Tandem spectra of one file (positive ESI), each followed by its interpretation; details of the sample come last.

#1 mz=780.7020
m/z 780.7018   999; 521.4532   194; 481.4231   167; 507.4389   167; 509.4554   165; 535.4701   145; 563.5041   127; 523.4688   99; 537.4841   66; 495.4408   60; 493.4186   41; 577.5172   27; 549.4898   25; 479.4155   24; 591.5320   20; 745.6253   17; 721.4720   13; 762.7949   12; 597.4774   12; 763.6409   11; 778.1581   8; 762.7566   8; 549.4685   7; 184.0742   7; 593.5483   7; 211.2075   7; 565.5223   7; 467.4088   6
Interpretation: Fragments: 563.5041 C36H67O4+, 535.4701 C34H63O4+, 521.4532 C33H61O4+, 509.4554 C32H61O4+, 507.4389 C32H59O4+, 481.4231 C30H57O4+. Ion C48H94NO6+, likely [M+NH4]+ of C48H90O6; structure open. Confidence 0.99. RT = 603 s

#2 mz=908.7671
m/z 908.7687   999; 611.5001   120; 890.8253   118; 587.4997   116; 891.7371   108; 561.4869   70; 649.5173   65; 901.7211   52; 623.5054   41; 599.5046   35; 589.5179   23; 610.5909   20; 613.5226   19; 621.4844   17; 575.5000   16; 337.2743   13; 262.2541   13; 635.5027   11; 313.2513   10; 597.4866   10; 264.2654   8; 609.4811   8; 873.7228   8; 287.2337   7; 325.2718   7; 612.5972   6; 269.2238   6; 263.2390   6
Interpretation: Main product ions: 649.5173 C43H69O4+, 623.5054 C41H67O4+, 611.5001 C40H67O4+, 599.5046 C39H67O4+, 587.4997 C38H67O4+, 561.4869 C36H65O4+. Composition C58H102NO6+; not identified further. Confidence 0.97. RT = 607 s

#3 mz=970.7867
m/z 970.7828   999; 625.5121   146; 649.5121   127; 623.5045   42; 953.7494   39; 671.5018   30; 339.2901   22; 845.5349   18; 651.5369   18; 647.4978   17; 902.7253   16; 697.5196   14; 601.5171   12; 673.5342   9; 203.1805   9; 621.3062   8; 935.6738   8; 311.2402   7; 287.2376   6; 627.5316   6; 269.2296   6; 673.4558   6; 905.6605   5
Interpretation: Composition C63H104NO6+; not identified further. Likely class: Glycerolipids. Confidence 0.99. RT = 609 s

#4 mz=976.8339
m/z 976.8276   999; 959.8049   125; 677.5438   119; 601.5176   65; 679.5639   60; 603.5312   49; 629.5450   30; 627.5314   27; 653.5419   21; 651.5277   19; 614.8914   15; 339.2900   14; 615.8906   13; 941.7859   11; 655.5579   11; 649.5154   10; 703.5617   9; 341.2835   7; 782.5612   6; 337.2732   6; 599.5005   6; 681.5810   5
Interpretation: Peaks explained: 959.8049 C63H107O6+, 679.5639 C45H75O4+, 601.5176 C39H69O4+. Composition C63H110NO6+; not identified further. Confidence 0.99. RT = 630 s

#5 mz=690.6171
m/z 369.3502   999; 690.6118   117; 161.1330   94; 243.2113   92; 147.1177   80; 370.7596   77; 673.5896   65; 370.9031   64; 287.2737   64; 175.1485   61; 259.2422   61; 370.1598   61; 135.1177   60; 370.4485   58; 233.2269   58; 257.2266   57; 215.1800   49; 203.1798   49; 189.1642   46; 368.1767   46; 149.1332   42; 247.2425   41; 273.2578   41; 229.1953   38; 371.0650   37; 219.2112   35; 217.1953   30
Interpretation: Peaks explained: 673.5896 C47H77O2+, 369.3502 C27H45+, 287.2737 C21H35+, 243.2113 C18H27+, 161.1330 C12H17+, 147.1177 C11H15+. Fragments are those of a cholesteryl ester. Mass fits CE 20:4, C47H76O2, as [M+NH4]+. RT = 639 s

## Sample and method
Source: Homo sapiens
Study design: Fasted plasma from bipolar disorder patients and healthy controls was profiled by lipidomics after a 7-day diet journaling period. The aim is to find differences in lipid concentrations between bipolar and control subjects while correcting for diet, age, gender and medication.
Method: positive mode QTOF
Clinical group: healthy control
Material: fasted plasma
Project: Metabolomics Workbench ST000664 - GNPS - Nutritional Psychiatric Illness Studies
